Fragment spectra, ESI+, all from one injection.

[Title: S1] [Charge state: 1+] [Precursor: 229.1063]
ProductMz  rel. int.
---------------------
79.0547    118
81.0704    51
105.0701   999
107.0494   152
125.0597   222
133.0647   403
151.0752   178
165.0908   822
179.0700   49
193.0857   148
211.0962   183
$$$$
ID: Likely formula C11H16O5 ([M+H]+, ion C11H17O5+). Eluted at 195 s.
Assigned peaks: m/z 79.0547 C6H7+; m/z 81.0704 C6H9+; m/z 105.0701 C8H9+; m/z 107.0494 C7H7O+; m/z 125.0597 C7H9O2+; m/z 133.0647 C9H9O+ loss of C2H8O4; m/z 151.0752 C9H11O2+ loss of C2H6O3; m/z 165.0908 C10H13O2+ loss of CH2O2 + H2O; m/z 179.0700 C10H11O3+ loss of CH6O2; m/z 193.0857 C11H13O3+ loss of 2 H2O; m/z 211.0962 C11H15O4+ loss of H2O
Possible structures for C11H16O5 [M+H]+ (probability): COC(=O)C1C(O)CCC2C(C)OC(=O)C21: 8%; COC(=O)C1COC(=O)C2C(C)C(O)CC12: 4%; something else: 88%

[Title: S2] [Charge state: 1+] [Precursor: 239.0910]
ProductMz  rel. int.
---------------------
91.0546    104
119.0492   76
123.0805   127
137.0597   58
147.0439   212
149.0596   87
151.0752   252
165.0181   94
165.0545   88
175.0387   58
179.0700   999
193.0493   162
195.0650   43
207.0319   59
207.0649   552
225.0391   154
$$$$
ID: Ion formula C12H15O5+; adduct and structure open. Eluted at 190 s.
Assigned peaks: m/z 91.0546 C7H7+; m/z 119.0492 C8H7O+; m/z 123.0805 C8H11O+; m/z 137.0597 C8H9O2+; m/z 147.0439 C9H7O2+ loss of C3H8O3; m/z 149.0596 C9H9O2+ loss of C3H6O3; m/z 151.0752 C9H11O2+ loss of C3H4O3; m/z 165.0181 C8H5O4+ loss of C4H10O; m/z 165.0545 C9H9O3+ loss of C3H6O2; m/z 175.0387 C10H7O3+ loss of C2H8O2; m/z 179.0700 C10H11O3+ loss of C2H4O2; m/z 193.0493 C10H9O4+ loss of C2H6O; m/z 195.0650 C10H11O4+ loss of C2H4O; m/z 207.0649 C11H11O4+ loss of CH4O

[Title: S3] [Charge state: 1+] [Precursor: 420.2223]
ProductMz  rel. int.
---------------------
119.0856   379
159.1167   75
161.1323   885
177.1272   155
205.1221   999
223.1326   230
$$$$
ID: Likely formula C19H30O9 ([M+NH4]+, ion C19H34NO9+). Eluted at 192 s.
Assigned peaks: m/z 119.0856 C9H11+; m/z 159.1167 C12H15+; m/z 161.1323 C12H17+; m/z 177.1272 C12H17O+; m/z 205.1221 C13H17O2+; m/z 223.1326 C13H19O3+

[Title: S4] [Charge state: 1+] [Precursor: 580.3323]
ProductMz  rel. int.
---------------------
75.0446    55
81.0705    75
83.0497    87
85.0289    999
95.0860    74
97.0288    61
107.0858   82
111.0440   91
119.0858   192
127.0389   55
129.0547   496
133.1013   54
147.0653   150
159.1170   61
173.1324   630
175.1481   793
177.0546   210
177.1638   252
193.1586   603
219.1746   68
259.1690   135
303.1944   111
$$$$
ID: Likely formula C27H46O12 ([M+NH4]+, ion C27H50NO12+). Eluted at 182 s.
Assigned peaks: m/z 75.0446 C3H7O2+; m/z 81.0705 C6H9+; m/z 83.0497 C5H7O+; m/z 85.0289 C4H5O2+; m/z 95.0860 C7H11+; m/z 97.0288 C5H5O2+; m/z 107.0858 C8H11+; m/z 111.0440 C6H7O2+; m/z 119.0858 C9H11+; m/z 127.0389 C6H7O3+; m/z 129.0547 C6H9O3+; m/z 133.1013 C10H13+; m/z 147.0653 C6H11O4+; m/z 159.1170 C12H15+; m/z 173.1324 C13H17+; m/z 175.1481 C13H19+; m/z 177.0546 C10H9O3+; m/z 177.1638 C13H21+; m/z 193.1586 C13H21O+; m/z 219.1746 C15H23O+; m/z 259.1690 C17H23O2+

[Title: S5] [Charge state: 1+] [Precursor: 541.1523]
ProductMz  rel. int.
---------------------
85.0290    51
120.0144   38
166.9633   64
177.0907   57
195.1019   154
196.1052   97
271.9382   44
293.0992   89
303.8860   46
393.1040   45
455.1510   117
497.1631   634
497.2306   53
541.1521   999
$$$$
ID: Likely formula C22H30O14 ([M+Na]+, ion C22H30NaO14+). Eluted at 186 s.
Assigned peaks: m/z 85.0290 C4H5O2+; m/z 177.0907 C11H13O2+; m/z 195.1019 C11H15O3+; m/z 293.0992 C13H18NaO6+; m/z 393.1040 C15H21O12+; m/z 497.1631 C21H30NaO12+ loss of CO2; m/z 541.1521 precursor
Possible structures for C22H30O14 [M+Na]+ (probability): O=C(O)CC(=O)OCC1OC(OCC2OC(OCc3ccccc3)C(O)C(O)C2O)C(O)C(O)C1O (in silico): 9%; O=C(O)CC(=O)OCC1OC(OC2C(CO)OC(OCc3ccccc3)C(O)C2O)C(O)C(O)C1O (in silico): 3%; something else: 88%

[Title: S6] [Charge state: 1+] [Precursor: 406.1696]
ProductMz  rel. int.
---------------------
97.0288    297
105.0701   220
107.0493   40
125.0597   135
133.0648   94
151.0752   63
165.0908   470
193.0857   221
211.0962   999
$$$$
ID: Likely formula C17H24O10 ([M+NH4]+, ion C17H28NO10+). Eluted at 203 s.
Assigned peaks: m/z 97.0288 C5H5O2+; m/z 105.0701 C8H9+; m/z 107.0493 C7H7O+; m/z 125.0597 C7H9O2+; m/z 133.0648 C9H9O+; m/z 151.0752 C9H11O2+; m/z 165.0908 C10H13O2+; m/z 193.0857 C11H13O3+; m/z 211.0962 C11H15O4+

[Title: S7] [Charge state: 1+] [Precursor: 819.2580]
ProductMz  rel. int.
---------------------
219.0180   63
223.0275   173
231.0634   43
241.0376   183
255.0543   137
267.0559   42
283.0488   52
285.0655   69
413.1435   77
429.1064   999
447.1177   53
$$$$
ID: Not annotated. Eluted at 196 s.

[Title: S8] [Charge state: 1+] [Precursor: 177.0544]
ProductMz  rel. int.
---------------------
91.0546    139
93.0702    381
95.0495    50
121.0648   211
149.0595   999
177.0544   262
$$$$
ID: Ion formula C10H9O3+; adduct and structure open. Eluted at 192 s.
Assigned peaks: m/z 91.0546 C7H7+ loss of C3H2O3; m/z 93.0702 C7H9+ loss of C3O3; m/z 95.0495 C6H7O+ loss of C4H2O2; m/z 121.0648 C8H9O+ loss of C2O2; m/z 149.0595 C9H9O2+ loss of CO; m/z 177.0544 precursor

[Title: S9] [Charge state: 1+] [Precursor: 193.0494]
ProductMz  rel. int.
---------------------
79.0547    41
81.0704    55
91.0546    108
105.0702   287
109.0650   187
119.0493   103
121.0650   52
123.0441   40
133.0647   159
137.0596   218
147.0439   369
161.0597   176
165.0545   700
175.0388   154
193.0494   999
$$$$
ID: Ion formula C10H9O4+; adduct and structure open. Possibly formed in the source. Eluted at 193 s.
Assigned peaks: m/z 79.0547 C6H7+; m/z 91.0546 C7H7+; m/z 105.0702 C8H9+ loss of C2O4; m/z 109.0650 C7H9O+ loss of C3O3; m/z 119.0493 C8H7O+ loss of C2H2O3; m/z 121.0650 C8H9O+ loss of C2O3; m/z 123.0441 C7H7O2+ loss of C3H2O2; m/z 137.0596 C8H9O2+ loss of C2O2; m/z 147.0439 C9H7O2+ loss of CH2O2; m/z 165.0545 C9H9O3+ loss of CO; m/z 175.0388 C10H7O3+ loss of H2O; m/z 193.0494 precursor

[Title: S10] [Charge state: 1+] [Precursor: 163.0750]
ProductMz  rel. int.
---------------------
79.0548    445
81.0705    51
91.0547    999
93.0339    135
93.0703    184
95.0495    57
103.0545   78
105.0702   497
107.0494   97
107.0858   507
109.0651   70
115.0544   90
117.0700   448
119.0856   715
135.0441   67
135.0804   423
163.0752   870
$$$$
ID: Ion formula C10H11O2+; adduct and structure open. Eluted at 192 s.
Assigned peaks: m/z 79.0548 C6H7+ loss of C4H4O2; m/z 81.0705 C6H9+ loss of C4H2O2; m/z 91.0547 C7H7+ loss of C3H4O2; m/z 93.0339 C6H5O+ loss of C4H6O; m/z 93.0703 C7H9+ loss of C3H2O2; m/z 95.0495 C6H7O+ loss of C4H4O; m/z 103.0545 C8H7+ loss of C2H4O2; m/z 105.0702 C8H9+ loss of C2H2O2; m/z 107.0494 C7H7O+ loss of C3H4O; m/z 107.0858 C8H11+ loss of C2O2; m/z 109.0651 C7H9O+ loss of C3H2O; m/z 115.0544 C9H7+ loss of CH4O2; m/z 117.0700 C9H9+ loss of CH2O2; m/z 119.0856 C9H11+ loss of CO2; m/z 135.0441 C8H7O2+ loss of C2H4; m/z 135.0804 C9H11O+ loss of CO; m/z 163.0752 precursor

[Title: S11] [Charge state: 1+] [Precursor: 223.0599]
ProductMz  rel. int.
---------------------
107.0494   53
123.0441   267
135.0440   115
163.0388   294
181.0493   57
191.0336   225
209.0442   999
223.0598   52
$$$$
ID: Likely formula C11H10O5 ([M+H]+, ion C11H11O5+). Eluted at 188 s.
Assigned peaks: m/z 107.0494 C7H7O+; m/z 123.0441 C7H7O2+; m/z 135.0440 C8H7O2+ loss of C3H4O3; m/z 163.0388 C9H7O3+ loss of C2H4O2; m/z 181.0493 C9H9O4+ loss of C2H2O; m/z 191.0336 C10H7O4+ loss of CH4O; m/z 209.0442 C10H9O5+ loss of CH2; m/z 223.0598 precursor
Possible structures for C11H10O5 [M+H]+ (probability): COC(=O)C1=COC(=O)C2C(C=O)=CCC12: 22%; methyl 7-hydroxy-2-oxo-3,4-dihydrochromene-3-carboxylate, COC(=O)C1Cc2ccc(O)cc2OC1=O: 18%; methyl 2,5-dioxo-7,8-dihydro-6H-chromene-3-carboxylate, COC(=O)c1cc2c(oc1=O)CCCC2=O: 6%; something else: 54%

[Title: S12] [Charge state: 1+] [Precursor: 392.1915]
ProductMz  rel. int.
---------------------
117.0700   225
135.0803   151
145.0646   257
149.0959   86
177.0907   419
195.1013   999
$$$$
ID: Likely formula C17H26O9 ([M+NH4]+, ion C17H30NO9+). Eluted at 191 s.
Assigned peaks: m/z 117.0700 C9H9+; m/z 135.0803 C9H11O+; m/z 145.0646 C10H9O+; m/z 149.0959 C10H13O+; m/z 177.0907 C11H13O2+; m/z 195.1013 C11H15O3+

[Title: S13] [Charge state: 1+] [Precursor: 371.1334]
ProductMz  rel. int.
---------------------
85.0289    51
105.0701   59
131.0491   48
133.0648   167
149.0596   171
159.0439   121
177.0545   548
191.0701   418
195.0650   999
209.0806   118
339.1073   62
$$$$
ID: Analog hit: Dehydrologanin | COC(=O)C1=COC(OC2OC(CO)C(O)C(O)C2O)C2C(C)C(=O)CC12 | [M+H]+ | delta -18.0106 | -H2O. (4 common, 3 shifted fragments) That gives C17H23O9+. Reads as water lost: an anhydro form, or an in-source dehydration ion of the same compound. Treat the relationship as a lead only. Eluted at 193 s.
Assigned peaks: m/z 131.0491 C9H7O+; m/z 133.0648 C9H9O+; m/z 149.0596 C9H9O2+; m/z 159.0439 C10H7O2+; m/z 177.0545 C10H9O3+; m/z 191.0701 C11H11O3+; m/z 195.0650 C10H11O4+; m/z 209.0806 C11H13O4+; m/z 339.1073 C16H19O8+ loss of CH4O

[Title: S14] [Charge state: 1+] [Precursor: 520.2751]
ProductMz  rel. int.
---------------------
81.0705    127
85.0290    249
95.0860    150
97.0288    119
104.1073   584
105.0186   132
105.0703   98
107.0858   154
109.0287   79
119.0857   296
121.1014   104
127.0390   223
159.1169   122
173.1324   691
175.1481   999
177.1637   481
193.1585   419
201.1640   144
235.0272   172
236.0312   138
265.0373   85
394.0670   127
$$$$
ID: Ion formula C24H42NO11+; adduct and structure open. Eluted at 197 s.
Assigned peaks: m/z 81.0705 C6H9+; m/z 85.0290 C4H5O2+; m/z 95.0860 C7H11+; m/z 97.0288 C5H5O2+; m/z 105.0186 C3H5O4+; m/z 105.0703 C8H9+; m/z 107.0858 C8H11+; m/z 109.0287 C6H5O2+; m/z 119.0857 C9H11+; m/z 121.1014 C9H13+; m/z 127.0390 C6H7O3+; m/z 159.1169 C12H15+; m/z 173.1324 C13H17+; m/z 175.1481 C13H19+; m/z 177.1637 C13H21+; m/z 193.1585 C13H21O+; m/z 201.1640 C15H21+; m/z 236.0312 C11H8O6+•

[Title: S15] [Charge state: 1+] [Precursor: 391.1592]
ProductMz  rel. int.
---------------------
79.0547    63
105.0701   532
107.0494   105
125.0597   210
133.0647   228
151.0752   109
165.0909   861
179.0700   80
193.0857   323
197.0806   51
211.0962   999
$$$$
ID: Likely formula C17H26O10 ([M+H]+, ion C17H27O10+). Eluted at 195 s.
Assigned peaks: m/z 79.0547 C6H7+; m/z 105.0701 C8H9+; m/z 107.0494 C7H7O+; m/z 125.0597 C7H9O2+; m/z 133.0647 C9H9O+; m/z 151.0752 C9H11O2+; m/z 165.0909 C10H13O2+; m/z 179.0700 C10H11O3+; m/z 193.0857 C11H13O3+; m/z 197.0806 C10H13O4+; m/z 211.0962 C11H15O4+
Possible structures for C17H26O10 [M+H]+ (probability): Mussaenoside, COC(=O)C1=COC(OC2OC(CO)C(O)C(O)C2O)C2C1CCC2(C)O: 17%; COC(=O)C1COC(OC2OC(CO)C(O)C(O)C2O)C2C(CO)=CCC12: 8%; COC(=O)C1COC(=O)C2C(C)CC(OC3OC(CO)C(O)C(O)C3O)C12: 5%; COC(=O)C1=COC(OCC2OC(O)C(O)C(O)C2O)C2C1CCC2(C)O: 5%; something else: 65%

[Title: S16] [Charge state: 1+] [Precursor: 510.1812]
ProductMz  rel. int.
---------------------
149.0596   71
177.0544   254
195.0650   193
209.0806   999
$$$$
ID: Ion formula C20H32NO14+; adduct and structure open. Eluted at 183 s.
Assigned peaks: m/z 149.0596 C9H9O2+; m/z 177.0544 C10H9O3+; m/z 195.0650 C10H11O4+; m/z 209.0806 C11H13O4+

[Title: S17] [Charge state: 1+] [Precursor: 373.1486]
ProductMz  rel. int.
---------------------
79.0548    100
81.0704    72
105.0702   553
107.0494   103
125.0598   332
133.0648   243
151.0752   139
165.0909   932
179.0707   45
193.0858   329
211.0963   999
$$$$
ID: Likely formula C17H24O9 ([M+H]+, ion C17H25O9+). Eluted at 195 s.
Assigned peaks: m/z 79.0548 C6H7+; m/z 81.0704 C6H9+; m/z 105.0702 C8H9+; m/z 107.0494 C7H7O+; m/z 125.0598 C7H9O2+; m/z 133.0648 C9H9O+; m/z 151.0752 C9H11O2+; m/z 165.0909 C10H13O2+; m/z 179.0707 C10H11O3+; m/z 193.0858 C11H13O3+; m/z 211.0963 C11H15O4+

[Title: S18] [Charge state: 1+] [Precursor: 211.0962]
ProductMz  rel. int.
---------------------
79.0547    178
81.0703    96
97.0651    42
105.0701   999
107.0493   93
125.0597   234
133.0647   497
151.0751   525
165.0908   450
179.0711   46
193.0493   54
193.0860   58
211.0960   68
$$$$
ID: Ion formula C11H15O4+; adduct and structure open. Co-elutes with S15, which gives this ion as a fragment: possibly formed in the source. Eluted at 192 s.
Assigned peaks: m/z 79.0547 C6H7+; m/z 81.0703 C6H9+; m/z 97.0651 C6H9O+; m/z 105.0701 C8H9+; m/z 107.0493 C7H7O+; m/z 125.0597 C7H9O2+ loss of C4H6O2; m/z 133.0647 C9H9O+ loss of C2H6O3; m/z 151.0751 C9H11O2+ loss of C2H4O2; m/z 165.0908 C10H13O2+ loss of CH2O2; m/z 179.0711 C10H11O3+ loss of CH4O; m/z 193.0860 C11H13O3+ loss of H2O; m/z 211.0960 precursor

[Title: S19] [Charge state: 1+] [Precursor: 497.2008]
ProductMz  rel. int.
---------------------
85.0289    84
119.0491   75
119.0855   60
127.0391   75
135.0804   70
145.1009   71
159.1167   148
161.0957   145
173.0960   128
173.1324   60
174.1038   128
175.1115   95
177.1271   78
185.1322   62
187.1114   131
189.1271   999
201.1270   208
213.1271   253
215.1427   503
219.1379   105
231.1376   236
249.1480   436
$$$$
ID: Ion formula C24H33O11+; adduct and structure open. Eluted at 204 s.
Assigned peaks: m/z 85.0289 C4H5O2+; m/z 119.0491 C8H7O+; m/z 119.0855 C9H11+; m/z 127.0391 C6H7O3+; m/z 135.0804 C9H11O+; m/z 145.1009 C11H13+; m/z 159.1167 C12H15+; m/z 161.0957 C11H13O+; m/z 173.0960 C12H13O+; m/z 173.1324 C13H17+; m/z 174.1038 C12H14O+•; m/z 175.1115 C12H15O+; m/z 177.1271 C12H17O+; m/z 185.1322 C14H17+; m/z 187.1114 C13H15O+; m/z 189.1271 C13H17O+; m/z 201.1270 C14H17O+; m/z 213.1271 C15H17O+; m/z 215.1427 C15H19O+; m/z 219.1379 C14H19O2+; m/z 231.1376 C15H19O2+; m/z 249.1480 C15H21O3+

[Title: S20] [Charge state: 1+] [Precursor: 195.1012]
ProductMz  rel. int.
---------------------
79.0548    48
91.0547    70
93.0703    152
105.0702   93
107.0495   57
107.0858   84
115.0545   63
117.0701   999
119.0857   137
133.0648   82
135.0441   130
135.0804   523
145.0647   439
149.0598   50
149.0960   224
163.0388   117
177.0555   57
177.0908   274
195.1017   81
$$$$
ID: Ion formula C11H15O3+; adduct and structure open. Eluted at 191 s.
Assigned peaks: m/z 79.0548 C6H7+; m/z 91.0547 C7H7+; m/z 93.0703 C7H9+; m/z 105.0702 C8H9+ loss of C3H6O3; m/z 107.0495 C7H7O+ loss of C4H8O2; m/z 107.0858 C8H11+ loss of C3H4O3; m/z 115.0545 C9H7+ loss of C2H8O3; m/z 117.0701 C9H9+ loss of C2H6O3; m/z 119.0857 C9H11+ loss of C2H4O3; m/z 133.0648 C9H9O+ loss of C2H6O2; m/z 135.0441 C8H7O2+ loss of C3H8O; m/z 135.0804 C9H11O+ loss of C2H4O2; m/z 145.0647 C10H9O+ loss of CH6O2; m/z 149.0598 C9H9O2+ loss of C2H6O; m/z 149.0960 C10H13O+ loss of CH2O2; m/z 177.0908 C11H13O2+ loss of H2O; m/z 195.1017 precursor

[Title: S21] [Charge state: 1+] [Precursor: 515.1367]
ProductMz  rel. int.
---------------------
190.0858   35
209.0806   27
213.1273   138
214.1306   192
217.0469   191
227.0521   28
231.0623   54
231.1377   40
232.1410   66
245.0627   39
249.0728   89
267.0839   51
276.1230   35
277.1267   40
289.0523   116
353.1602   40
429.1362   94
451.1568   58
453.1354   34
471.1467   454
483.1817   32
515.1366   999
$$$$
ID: Ion formula C20H28NaO14+; adduct and structure open. Eluted at 183 s.
Assigned peaks: m/z 209.0806 C11H13O4+; m/z 213.1273 C15H17O+; m/z 217.0469 C10H10NaO4+; m/z 227.0521 C8H12NaO6+; m/z 231.0623 C11H12NaO4+; m/z 231.1377 C15H19O2+; m/z 245.0627 C8H14NaO7+; m/z 249.0728 C11H14NaO5+; m/z 267.0839 C11H16NaO6+; m/z 277.1267 C10H22NaO7+; m/z 353.1602 C18H25O7+; m/z 429.1362 C17H26NaO11+ loss of C3H2O3; m/z 471.1467 C19H28NaO12+ loss of CO2; m/z 515.1366 precursor

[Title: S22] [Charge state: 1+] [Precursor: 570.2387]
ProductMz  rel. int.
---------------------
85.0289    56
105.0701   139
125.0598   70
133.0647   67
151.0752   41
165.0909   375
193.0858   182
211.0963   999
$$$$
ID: Likely formula C23H36O15 ([M+NH4]+, ion C23H40NO15+). Eluted at 185 s.
Assigned peaks: m/z 85.0289 C4H5O2+; m/z 105.0701 C8H9+; m/z 125.0598 C7H9O2+; m/z 133.0647 C9H9O+; m/z 151.0752 C9H11O2+; m/z 165.0909 C10H13O2+; m/z 193.0858 C11H13O3+; m/z 211.0963 C11H15O4+

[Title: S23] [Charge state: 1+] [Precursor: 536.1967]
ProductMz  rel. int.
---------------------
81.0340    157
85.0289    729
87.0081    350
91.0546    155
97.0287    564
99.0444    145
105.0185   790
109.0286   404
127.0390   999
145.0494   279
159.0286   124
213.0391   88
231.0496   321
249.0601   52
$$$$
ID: Likely formula C22H30O14 ([M+NH4]+, ion C22H34NO14+). Eluted at 184 s.
Assigned peaks: m/z 81.0340 C5H5O+; m/z 85.0289 C4H5O2+; m/z 87.0081 C3H3O3+; m/z 91.0546 C7H7+; m/z 97.0287 C5H5O2+; m/z 99.0444 C5H7O2+; m/z 105.0185 C3H5O4+; m/z 109.0286 C6H5O2+; m/z 127.0390 C6H7O3+; m/z 145.0494 C6H9O4+; m/z 159.0286 C6H7O5+; m/z 213.0391 C9H9O6+; m/z 231.0496 C9H11O7+; m/z 249.0601 C9H13O8+

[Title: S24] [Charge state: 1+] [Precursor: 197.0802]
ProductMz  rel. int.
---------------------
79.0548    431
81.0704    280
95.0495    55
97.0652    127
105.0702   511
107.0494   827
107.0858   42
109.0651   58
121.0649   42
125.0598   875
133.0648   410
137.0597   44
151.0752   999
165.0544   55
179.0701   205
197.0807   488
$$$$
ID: Likely formula C10H12O4 ([M+H]+, ion C10H13O4+). Eluted at 195 s.
Assigned peaks: m/z 79.0548 C6H7+; m/z 81.0704 C6H9+; m/z 95.0495 C6H7O+; m/z 97.0652 C6H9O+; m/z 105.0702 C8H9+ loss of C2H4O4; m/z 107.0494 C7H7O+ loss of C3H6O3; m/z 107.0858 C8H11+ loss of C2H2O4; m/z 109.0651 C7H9O+ loss of C3H4O3; m/z 121.0649 C8H9O+ loss of C2H4O3; m/z 125.0598 C7H9O2+ loss of C3H4O2; m/z 133.0648 C9H9O+ loss of CH2O2 + H2O; m/z 137.0597 C8H9O2+ loss of C2H4O2; m/z 151.0752 C9H11O2+ loss of CH2O2; m/z 165.0544 C9H9O3+ loss of CH4O; m/z 179.0701 C10H11O3+ loss of H2O; m/z 197.0807 precursor

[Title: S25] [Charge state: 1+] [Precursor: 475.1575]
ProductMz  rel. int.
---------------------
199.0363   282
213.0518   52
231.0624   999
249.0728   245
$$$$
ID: Ion formula C22H28NaO10+; adduct and structure open. Eluted at 203 s.
Assigned peaks: m/z 199.0363 C10H8NaO3+; m/z 213.0518 C11H10NaO3+; m/z 231.0624 C11H12NaO4+; m/z 249.0728 C11H14NaO5+
Possible structures for C11H14O5 [2M+Na]+ (probability): Genipin, COC(=O)C1=COC(O)C2C(CO)=CCC12: 30%; something else: 70%

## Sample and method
Sample origin: Stachytarpheta cayennensis
Mass spectrometer: Q Exactive
Method: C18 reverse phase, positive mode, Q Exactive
Extract: methanol-water (4:1)
Material: plant
Latitude and longitude as deposited: 21.59 N, 157.96 W
Dataset: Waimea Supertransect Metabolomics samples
